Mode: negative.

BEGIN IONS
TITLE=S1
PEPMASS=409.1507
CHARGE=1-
195.0665 37 C10H11O4-
180.0433 5
166.0592 5
165.0559 100 C9H9O3-
150.0324 74 C8H6O3-•
149.0245 13 C8H5O3-
122.0377 10
99.0453 8 C5H7O2-
59.0139 10 C2H3O2-
57.0345 5 C3H5O-
END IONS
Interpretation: Ion C20H25O9-, likely [M-H]- of C20H26O9; structure open. (p = 0.98). Collision energy 27.5.
Chance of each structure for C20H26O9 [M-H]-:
0.49 COc1cc(C(O)C(CO)Oc2ccc(C(O)C(O)CO)cc2OC)ccc1O
0.51 other

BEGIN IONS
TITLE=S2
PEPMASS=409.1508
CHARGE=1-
361.1294 41 C19H21O7-
301.1085 14 C17H17O5-
286.0855 7
195.0665 18 C10H11O4-
165.0558 100 C9H9O3-
164.0480 10 C9H8O3-•
150.0324 59 C8H6O3-•
149.0246 37 C8H5O3-
122.0380 7
59.0139 19 C2H3O2-
END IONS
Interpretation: Ion C20H25O9-, likely [M-H]- of C20H26O9; structure open. (p = 0.99). Collision energy 27.5.
Chance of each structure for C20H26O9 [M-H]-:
0.49 COc1cc(C(O)C(CO)Oc2ccc(C(O)C(O)CO)cc2OC)ccc1O
0.51 other

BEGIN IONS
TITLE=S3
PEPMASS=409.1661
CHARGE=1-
409.1661 81 C24H25O6- (precursor)
247.1336 10 C15H19O3-
219.1390 10 C14H19O2-
179.0358 14 C9H7O4-
178.0276 7
161.0247 100 C9H5O3-
137.0247 11 C7H5O3-
135.0456 26 C8H7O2-
134.0376 25 C8H6O2-•
133.0297 30 C8H5O2-
END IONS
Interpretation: Ion C24H25O6-, likely [M-H]- of C24H26O6; structure open. (p = 0.98). Collision energy 27.5.

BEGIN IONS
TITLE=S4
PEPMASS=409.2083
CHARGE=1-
349.1868 49 C16H29O8-
165.0556 12 C9H9O3-
161.0459 11 C6H9O5-
150.0324 8
113.0245 7 C5H5O3-
101.0246 12 C4H5O3-
89.0244 6 C3H5O3-
85.0297 8 C4H5O2-
71.0139 17 C3H3O2-
59.0138 100 C2H3O2-
END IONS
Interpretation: The ion is C18H33O10-. (p = 0.99). Collision energy 27.5.

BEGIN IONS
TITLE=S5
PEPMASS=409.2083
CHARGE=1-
349.1870 35 C16H29O8-
161.0459 15 C6H9O5-
119.0349 12 C4H7O4-
113.0244 12 C5H5O3-
101.0247 22 C4H5O3-
89.0245 28 C3H5O3-
85.0296 10 C4H5O2-
73.0295 8 C3H5O2-
71.0139 30 C3H3O2-
59.0139 100 C2H3O2-
END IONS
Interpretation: The ion is C18H33O10-. (p = 0.99). Collision energy 27.5.

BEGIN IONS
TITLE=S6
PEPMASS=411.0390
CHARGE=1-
411.0393 46 C17H15O10S- (precursor)
332.0861 9
331.0825 85 C17H15O7-
167.0351 100 C8H7O4-
163.0402 75 C9H7O3-
152.0117 58 C7H4O4-•
135.0454 8 C8H7O2-
123.0454 14 C7H7O2-
109.0298 9 C6H5O2-
108.0218 25 C6H4O2-•
END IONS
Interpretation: Ion C17H15O10S-, likely [M-H]- of C17H16O10S; structure open. (p = 0.99). Collision energy 27.5.

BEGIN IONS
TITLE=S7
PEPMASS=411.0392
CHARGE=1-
249.0085 2
161.0246 6 C9H5O3-
96.9602 100 HO4S-
79.9576 2
END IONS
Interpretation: Ion C17H15O10S-, likely [M-H]- of C17H16O10S; structure open. (p = 0.84). Collision energy 27.5.

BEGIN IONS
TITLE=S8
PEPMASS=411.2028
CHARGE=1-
369.1915 5 C19H29O7-
119.0351 5 C4H7O4-
113.0247 9 C5H5O3-
101.0245 18 C4H5O3-
89.0246 12 C3H5O3-
85.0296 5 C4H5O2-
83.0140 4 C4H3O2-
73.0295 22 C3H5O2-
71.0139 18 C3H3O2-
59.0139 100 C2H3O2-
END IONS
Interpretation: Ion C21H31O8-, likely [M-H]- of C21H32O8; structure open. (p = 0.97). Collision energy 27.5.
Chance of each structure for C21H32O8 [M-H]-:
0.29 CC(=O)OCC1OC(OC(C)C=CC2C(C)=CC(=O)CC2(C)C)C(O)C(O)C1O
0.03 CC(=O)OC1C(OC(C)C=CC2C(C)=CC(=O)CC2(C)C)OC(CO)C(O)C1O (in silico)
0.68 other

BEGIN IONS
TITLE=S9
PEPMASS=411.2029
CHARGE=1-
208.1426 7
207.1393 100 C13H19O2-
192.1158 17 C12H16O2-•
137.0975 10 C9H13O-
109.0663 5 C7H9O-
72.9931 3
71.0139 5 C3H3O2-
69.0345 3
59.0139 66 C2H3O2-
57.0345 33 C3H5O-
END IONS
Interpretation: Ion C21H31O8-, likely [M-H]- of C21H32O8; structure open. (p = 0.92). Collision energy 27.5.
Chance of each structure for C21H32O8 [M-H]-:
0.33 CC(=O)OCC1OC(OC(C)C=CC2C(C)=CC(=O)CC2(C)C)C(O)C(O)C1O
0.67 other

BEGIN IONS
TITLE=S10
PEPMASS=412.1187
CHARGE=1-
306.0768 100 C10H16N3O6S-
272.0891 21 C10H14N3O6-
254.0786 16 C10H12N3O5-
210.0888 11 C9H12N3O3-
179.0468 11 C8H7N2O3-
160.0076 18 C5H6NO3S-
143.0464 57 C5H7N2O3-
128.0356 43 C5H6NO3-
99.0566 15 C4H7N2O-
74.0248 18 C2H4NO2- glycinate
END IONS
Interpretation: C17H23N3O7S, seen as [M-H]-. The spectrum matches S-(4-Hydroxybenzyl)glutathione, NC(CCC(=O)NC(CSCc1ccc(O)cc1)C(=O)NCC(=O)O)C(=O)O (MSI level 2). Belongs to Carboxylic acids and derivatives. Collision energy 27.5.

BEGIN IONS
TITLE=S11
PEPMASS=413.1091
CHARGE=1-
413.1132 23 C18H21O11- (precursor)
325.0941 6 C15H17O8-
251.0561 8 C12H11O6-
251.0239 13
164.0434 7
163.0402 100 C9H7O3-
145.0297 8 C9H5O2-
119.0504 95 C8H7O-
105.0194 14 C3H5O4-
87.0088 9 C3H3O3-
END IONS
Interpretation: Ion C18H21O11-, likely [M-H]- of C18H22O11; structure open. Class: Organooxygen compounds. (p = 0.97). Collision energy 27.5.

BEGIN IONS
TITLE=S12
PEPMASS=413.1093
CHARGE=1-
413.1086 44 C18H21O11- (precursor)
267.0724 100 C9H15O9-
251.0775 25 C9H15O8-
163.0402 28 C9H7O3-
161.0246 36 C9H5O3-
145.0297 25 C9H5O2-
119.0503 24 C8H7O-
105.0195 23 C3H5O4-
89.0245 23 C3H5O3-
87.0089 33 C3H3O3-
END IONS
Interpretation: The ion is C18H21O11-. (p = 1.00). Collision energy 27.5.
